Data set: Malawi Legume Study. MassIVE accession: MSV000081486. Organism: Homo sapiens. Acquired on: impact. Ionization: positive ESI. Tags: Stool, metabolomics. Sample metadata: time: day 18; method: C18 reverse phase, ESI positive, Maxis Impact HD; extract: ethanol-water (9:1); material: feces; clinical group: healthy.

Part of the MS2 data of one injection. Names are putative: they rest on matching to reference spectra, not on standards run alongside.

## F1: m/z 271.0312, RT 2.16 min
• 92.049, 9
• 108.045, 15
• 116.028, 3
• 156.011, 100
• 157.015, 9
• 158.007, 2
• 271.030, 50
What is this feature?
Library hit: sulfamethizole; C9H10N4O2S2; [M+H]+; Cc1nnc(NS(=O)(=O)c2ccc(N)cc2)s1.
Annotated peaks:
92.049 C6H6N+
108.045 C6H6NO+
116.028 C3H6N3S+
156.011 C6H6NO2S+
271.030 precursor

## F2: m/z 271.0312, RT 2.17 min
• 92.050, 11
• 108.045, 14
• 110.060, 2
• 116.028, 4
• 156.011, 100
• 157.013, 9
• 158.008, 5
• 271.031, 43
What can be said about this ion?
C9H10N4O2S2, seen as [M+H]+. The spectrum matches sulfamethizole, n1nc(C)sc1NS(=O)(=O)c1ccc(N)cc1 (MSI level 2).
Annotated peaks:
92.050 C6H6N+
108.045 C6H6NO+
116.028 C3H6N3S+
156.011 C6H6NO2S+
271.031 precursor

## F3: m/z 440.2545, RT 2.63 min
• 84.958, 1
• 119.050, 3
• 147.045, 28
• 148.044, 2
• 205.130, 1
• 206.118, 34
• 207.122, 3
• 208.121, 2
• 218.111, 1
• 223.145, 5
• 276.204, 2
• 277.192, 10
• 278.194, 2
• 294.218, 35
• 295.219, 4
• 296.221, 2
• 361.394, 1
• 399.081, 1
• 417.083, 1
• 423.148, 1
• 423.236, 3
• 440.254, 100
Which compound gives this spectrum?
The ion is C25H34N3O4+. Confidence 1.00.
Annotated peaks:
119.050 C8H7O+
147.045 C9H7O2+
206.118 C12H16NO2+
223.145 C12H19N2O2+
277.192 C16H25N2O2+
294.218 C16H28N3O2+
440.254 precursor

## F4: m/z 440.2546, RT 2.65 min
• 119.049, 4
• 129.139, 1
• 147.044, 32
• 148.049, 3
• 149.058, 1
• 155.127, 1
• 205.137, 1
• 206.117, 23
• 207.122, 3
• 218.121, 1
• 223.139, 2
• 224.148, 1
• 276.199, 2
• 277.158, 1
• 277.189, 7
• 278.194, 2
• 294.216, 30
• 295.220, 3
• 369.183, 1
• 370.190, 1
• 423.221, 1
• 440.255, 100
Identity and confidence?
Level 3: related to the [M+H]+ ion of Dicoumaroyl Spermidine, O=C(C=Cc1ccc(O)cc1)NCCCCNCCCNC(=O)C=Cc1ccc(O)cc1, with +H2 (+2.0157 Da). (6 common, 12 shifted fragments) Formula C25H33N3O4, [M+H]+. Most simply two more hydrogens (a reduced form), position undetermined. The formula is firmer than the structure.
Annotated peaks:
119.049 C8H7O+
129.139 C7H17N2+
147.044 C9H7O2+
206.117 C12H16NO2+
277.189 C16H25N2O2+
294.216 C16H28N3O2+
440.255 precursor

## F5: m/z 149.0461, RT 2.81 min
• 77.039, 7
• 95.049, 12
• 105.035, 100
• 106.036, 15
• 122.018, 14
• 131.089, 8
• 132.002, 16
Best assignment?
Not annotated.

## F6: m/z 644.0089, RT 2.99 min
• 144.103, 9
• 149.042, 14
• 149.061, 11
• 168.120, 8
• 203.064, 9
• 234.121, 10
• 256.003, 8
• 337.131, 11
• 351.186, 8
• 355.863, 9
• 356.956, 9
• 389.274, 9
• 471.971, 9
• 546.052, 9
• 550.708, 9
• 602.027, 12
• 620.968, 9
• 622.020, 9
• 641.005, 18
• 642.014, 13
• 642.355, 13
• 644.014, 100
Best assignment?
Unassigned.

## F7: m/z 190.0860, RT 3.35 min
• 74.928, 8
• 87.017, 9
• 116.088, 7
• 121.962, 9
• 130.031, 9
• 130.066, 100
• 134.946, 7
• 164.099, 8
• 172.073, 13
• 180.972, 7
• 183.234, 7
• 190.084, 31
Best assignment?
C11H12NO2+; most likely C11H11NO2 as [M+H]+. No structure assigned. Confidence 0.99.
Ranked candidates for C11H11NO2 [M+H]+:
Indole-3-propionic acid, O=C(O)CCc1c[nH]c2ccccc12: 0.46
none of these: 0.54
Annotated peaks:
130.066 C9H8N+ (loss of C2H4O2)

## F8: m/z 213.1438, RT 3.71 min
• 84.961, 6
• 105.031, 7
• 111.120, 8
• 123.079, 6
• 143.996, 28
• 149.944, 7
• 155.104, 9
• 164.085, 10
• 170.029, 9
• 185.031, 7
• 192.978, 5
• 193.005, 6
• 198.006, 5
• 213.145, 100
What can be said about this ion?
Unassigned.

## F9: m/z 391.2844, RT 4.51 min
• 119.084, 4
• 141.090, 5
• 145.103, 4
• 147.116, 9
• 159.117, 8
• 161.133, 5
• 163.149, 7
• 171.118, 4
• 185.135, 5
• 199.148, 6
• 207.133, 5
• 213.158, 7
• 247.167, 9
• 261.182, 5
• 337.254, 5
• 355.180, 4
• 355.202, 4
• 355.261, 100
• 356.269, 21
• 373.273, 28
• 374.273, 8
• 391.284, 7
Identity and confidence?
The ion is C24H39O4+. Likely class: Steroids and steroid derivatives. Confidence 1.00.
Annotated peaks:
119.084 C9H11+
141.090 C8H13O2+
147.116 C11H15+
159.117 C12H15+
161.133 C12H17+
163.149 C12H19+
171.118 C13H15+
199.148 C15H19+
337.254 C24H33O+ (loss of 3 H2O)
355.261 C24H35O2+ (loss of 2 H2O)
373.273 C24H37O3+ (loss of H2O)
391.284 precursor

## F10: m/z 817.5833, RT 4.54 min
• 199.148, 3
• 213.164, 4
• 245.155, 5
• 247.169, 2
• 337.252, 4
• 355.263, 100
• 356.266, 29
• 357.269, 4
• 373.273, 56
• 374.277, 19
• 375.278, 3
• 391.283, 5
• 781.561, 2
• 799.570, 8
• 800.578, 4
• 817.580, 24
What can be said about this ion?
The ion is C48H81O10+. Likely class: Steroids and steroid derivatives. Confidence 1.00.
Ranked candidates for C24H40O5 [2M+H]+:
cholic acid, CC(CCC(=O)O)C1CCC2C3C(O)CC4CC(O)CCC4(C)C3CC(O)C12C: 0.30
none of these: 0.70
Annotated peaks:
213.164 C16H21+
245.155 C16H21O2+
355.263 C24H35O2+
373.273 C24H37O3+
391.283 C24H39O4+
799.570 C48H79O9+ (loss of H2O)
817.580 precursor

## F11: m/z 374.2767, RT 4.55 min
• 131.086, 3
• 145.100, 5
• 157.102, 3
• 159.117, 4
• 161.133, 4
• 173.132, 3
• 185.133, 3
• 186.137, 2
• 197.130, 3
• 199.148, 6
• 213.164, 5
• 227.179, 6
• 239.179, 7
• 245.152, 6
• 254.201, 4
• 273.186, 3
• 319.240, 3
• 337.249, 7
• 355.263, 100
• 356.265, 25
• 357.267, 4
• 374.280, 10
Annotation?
Unassigned.

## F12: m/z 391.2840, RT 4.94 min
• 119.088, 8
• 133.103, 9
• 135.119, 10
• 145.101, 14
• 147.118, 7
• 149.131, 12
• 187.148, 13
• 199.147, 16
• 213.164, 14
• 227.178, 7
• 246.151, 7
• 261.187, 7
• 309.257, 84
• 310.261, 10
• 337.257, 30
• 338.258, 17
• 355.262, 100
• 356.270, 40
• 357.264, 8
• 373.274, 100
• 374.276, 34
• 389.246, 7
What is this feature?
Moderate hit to 12-Ketolithocholic acid, CC(CCC(=O)O)C1CCC2C3CCC4CC(O)CCC4(C)C3CC(=O)C12C; C24H38O4 as [M+H]+. The formula is firmer than the structure.
Annotated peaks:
145.101 C11H13+
213.164 C16H21+
227.178 C17H23+
309.257 C23H33+ (loss of CH6O4)
355.262 C24H35O2+ (loss of 2 H2O)
373.274 C24H37O3+ (loss of H2O)

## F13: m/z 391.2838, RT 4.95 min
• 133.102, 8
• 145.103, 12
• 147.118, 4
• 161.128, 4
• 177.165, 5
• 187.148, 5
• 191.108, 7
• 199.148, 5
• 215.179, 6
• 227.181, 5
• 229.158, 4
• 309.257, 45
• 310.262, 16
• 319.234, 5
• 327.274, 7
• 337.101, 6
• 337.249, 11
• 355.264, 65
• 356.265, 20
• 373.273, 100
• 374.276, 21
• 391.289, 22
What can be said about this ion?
Tentative: 12-Ketolithocholic acid (C24H38O4, [M+H]+), CC(CCC(=O)O)C1CCC2C3CCC4CC(O)CCC4(C)C3CC(=O)C12C, or a close isomer.
Annotated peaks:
199.148 C15H19+
215.179 C16H23+
227.181 C17H23+
229.158 C16H21O+
309.257 C23H33+ (loss of CH6O4)
355.264 C24H35O2+ (loss of 2 H2O)
373.273 C24H37O3+ (loss of H2O)
391.289 precursor

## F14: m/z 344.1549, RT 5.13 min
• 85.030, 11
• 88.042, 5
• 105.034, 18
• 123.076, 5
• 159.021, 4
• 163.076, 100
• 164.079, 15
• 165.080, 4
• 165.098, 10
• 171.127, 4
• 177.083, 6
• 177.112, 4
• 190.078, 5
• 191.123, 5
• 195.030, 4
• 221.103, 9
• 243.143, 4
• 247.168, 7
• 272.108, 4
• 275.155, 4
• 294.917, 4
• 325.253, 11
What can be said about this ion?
No annotation.

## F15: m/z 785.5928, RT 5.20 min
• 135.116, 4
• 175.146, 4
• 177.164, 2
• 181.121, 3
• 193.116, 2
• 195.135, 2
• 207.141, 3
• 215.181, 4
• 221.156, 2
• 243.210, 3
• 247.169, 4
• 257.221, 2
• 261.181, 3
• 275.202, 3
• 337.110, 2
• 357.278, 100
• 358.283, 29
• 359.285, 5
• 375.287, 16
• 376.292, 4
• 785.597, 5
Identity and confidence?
The ion is C48H81O8+. Likely class: Steroids and steroid derivatives. Confidence 1.00.
Ranked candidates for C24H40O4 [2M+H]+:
ChenoDeoxyCholic acid, CC(CCC(=O)O)C1CCC2C3C(O)CC4CC(O)CCC4(C)C3CCC12C: 0.30
Hyodeoxycholic acid, CC(CCC(=O)O)C1CCC2C3CC(O)C4CC(O)CCC4(C)C3CCC12C: 0.06
none of these: 0.64
Annotated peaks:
135.116 C10H15+
215.181 C16H23+
357.278 C24H37O2+
375.287 C24H39O3+
785.597 precursor

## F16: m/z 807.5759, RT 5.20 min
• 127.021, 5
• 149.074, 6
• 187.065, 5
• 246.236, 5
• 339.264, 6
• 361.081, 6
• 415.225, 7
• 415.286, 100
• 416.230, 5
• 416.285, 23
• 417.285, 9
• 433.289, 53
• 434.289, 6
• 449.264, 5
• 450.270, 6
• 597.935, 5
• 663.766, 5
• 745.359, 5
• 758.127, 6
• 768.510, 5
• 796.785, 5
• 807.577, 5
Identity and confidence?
The ion is C48H80NaO8+. Confidence 0.97.
Annotated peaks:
339.264 C22H36NaO+
415.286 C26H39O4+
449.264 C27H38NaO4+
807.577 precursor

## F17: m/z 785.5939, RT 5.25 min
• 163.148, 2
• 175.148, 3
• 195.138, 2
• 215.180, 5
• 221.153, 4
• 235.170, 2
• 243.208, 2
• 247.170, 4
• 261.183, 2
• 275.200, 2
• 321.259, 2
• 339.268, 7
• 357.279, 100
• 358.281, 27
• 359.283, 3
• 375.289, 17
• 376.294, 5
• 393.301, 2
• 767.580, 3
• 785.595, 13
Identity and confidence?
The ion is C48H81O8+. Confidence 1.00.
Ranked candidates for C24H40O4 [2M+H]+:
ChenoDeoxyCholic acid, CC(CCC(=O)O)C1CCC2C3C(O)CC4CC(O)CCC4(C)C3CCC12C: 0.30
Hyodeoxycholic acid, CC(CCC(=O)O)C1CCC2C3CC(O)C4CC(O)CCC4(C)C3CCC12C: 0.06
none of these: 0.64
Annotated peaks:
215.180 C16H23+
221.153 C14H21O2+
339.268 C24H35O+
357.279 C24H37O2+
375.289 C24H39O3+
785.595 precursor

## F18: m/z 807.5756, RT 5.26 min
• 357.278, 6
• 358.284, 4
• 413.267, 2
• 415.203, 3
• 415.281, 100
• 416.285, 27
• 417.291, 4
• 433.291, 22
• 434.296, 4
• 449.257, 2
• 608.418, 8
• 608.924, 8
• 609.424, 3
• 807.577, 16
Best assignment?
The ion is C48H80NaO8+. Confidence 1.00.

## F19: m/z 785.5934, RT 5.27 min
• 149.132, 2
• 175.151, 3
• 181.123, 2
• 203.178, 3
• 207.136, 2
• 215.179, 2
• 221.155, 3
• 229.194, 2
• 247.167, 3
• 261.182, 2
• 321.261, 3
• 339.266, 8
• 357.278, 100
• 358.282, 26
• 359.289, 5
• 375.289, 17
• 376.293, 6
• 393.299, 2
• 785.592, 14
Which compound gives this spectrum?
The ion is C48H81O8+. Likely class: Steroids and steroid derivatives. Confidence 1.00.
Ranked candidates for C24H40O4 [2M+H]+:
ChenoDeoxyCholic acid, CC(CCC(=O)O)C1CCC2C3C(O)CC4CC(O)CCC4(C)C3CCC12C: 0.30
Hyodeoxycholic acid, CC(CCC(=O)O)C1CCC2C3CC(O)C4CC(O)CCC4(C)C3CCC12C: 0.06
none of these: 0.64
Annotated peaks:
339.266 C24H35O+
357.278 C24H37O2+
375.289 C24H39O3+
785.592 precursor

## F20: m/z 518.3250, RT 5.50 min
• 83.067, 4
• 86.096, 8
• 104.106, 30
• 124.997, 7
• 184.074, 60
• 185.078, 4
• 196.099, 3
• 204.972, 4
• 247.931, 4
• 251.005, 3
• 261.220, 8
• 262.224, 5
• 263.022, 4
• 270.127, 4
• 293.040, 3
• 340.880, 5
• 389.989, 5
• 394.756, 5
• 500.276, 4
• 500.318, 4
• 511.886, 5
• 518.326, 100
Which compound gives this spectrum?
Fragments are those of a lysophosphatidylcholine. Mass fits LPC 18:3, C26H48NO7P, as [M+H]+. Double-bond position and branching are not determined.
Annotated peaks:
86.096 C5H12N+
104.106 C5H14NO+
184.074 C5H15NO4P+
261.220 C18H29O+
518.326 precursor

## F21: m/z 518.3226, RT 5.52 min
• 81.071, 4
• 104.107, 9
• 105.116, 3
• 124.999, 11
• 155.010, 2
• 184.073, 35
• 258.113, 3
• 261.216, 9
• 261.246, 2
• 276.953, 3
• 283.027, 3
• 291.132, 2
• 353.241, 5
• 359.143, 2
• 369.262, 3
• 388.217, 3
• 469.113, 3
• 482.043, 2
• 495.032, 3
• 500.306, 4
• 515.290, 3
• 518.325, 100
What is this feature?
lysophosphatidylcholine; LPC 18:3; C26H48NO7P; [M+H]+.
Annotated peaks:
104.107 C5H14NO+
124.999 C2H6O4P+
155.010 C3H8O5P+
184.073 C5H15NO4P+
258.113 C15H16NO3+
518.325 precursor

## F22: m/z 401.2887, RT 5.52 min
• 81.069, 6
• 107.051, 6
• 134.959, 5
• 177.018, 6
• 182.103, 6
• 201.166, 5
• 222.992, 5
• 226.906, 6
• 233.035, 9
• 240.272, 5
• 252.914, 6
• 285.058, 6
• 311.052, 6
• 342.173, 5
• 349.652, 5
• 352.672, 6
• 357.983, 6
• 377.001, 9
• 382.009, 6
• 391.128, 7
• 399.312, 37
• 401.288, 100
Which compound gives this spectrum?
Unassigned.

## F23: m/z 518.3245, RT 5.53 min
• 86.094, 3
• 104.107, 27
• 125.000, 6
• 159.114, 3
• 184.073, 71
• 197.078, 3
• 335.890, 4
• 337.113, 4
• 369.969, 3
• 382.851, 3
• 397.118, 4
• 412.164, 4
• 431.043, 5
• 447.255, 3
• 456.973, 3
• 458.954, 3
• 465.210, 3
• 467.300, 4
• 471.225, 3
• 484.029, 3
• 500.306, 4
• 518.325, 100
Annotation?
Level 3: LPC 18:3 | C26H48NO7P | [M+H]+.
Annotated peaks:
104.107 C5H14NO+
125.000 C2H6O4P+
184.073 C5H15NO4P+
518.325 precursor

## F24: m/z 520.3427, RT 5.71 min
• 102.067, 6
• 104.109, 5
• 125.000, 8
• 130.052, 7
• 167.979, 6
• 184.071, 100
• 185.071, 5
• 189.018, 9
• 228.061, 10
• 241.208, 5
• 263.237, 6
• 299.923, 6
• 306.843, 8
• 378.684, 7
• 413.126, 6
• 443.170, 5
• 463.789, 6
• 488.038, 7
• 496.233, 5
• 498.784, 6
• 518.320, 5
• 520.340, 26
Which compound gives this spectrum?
Level 3: LPC 18:2 | C26H50NO7P | [M+H]+.
Annotated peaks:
125.000 C2H6O4P+
263.237 C18H31O+
520.340 precursor

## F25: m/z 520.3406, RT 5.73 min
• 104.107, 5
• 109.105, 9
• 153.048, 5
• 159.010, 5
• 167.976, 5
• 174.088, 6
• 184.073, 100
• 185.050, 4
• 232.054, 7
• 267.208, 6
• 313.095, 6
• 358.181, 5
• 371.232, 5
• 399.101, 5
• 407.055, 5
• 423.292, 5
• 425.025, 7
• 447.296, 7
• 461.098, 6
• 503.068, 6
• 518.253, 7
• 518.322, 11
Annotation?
LPC 18:2, C26H50NO7P, [M+H]+; lysophosphatidylcholine by its class-specific fragments.
Annotated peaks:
104.107 C5H14NO+
184.073 C5H15NO4P+
267.208 C13H32O3P+
371.232 C20H36O4P+
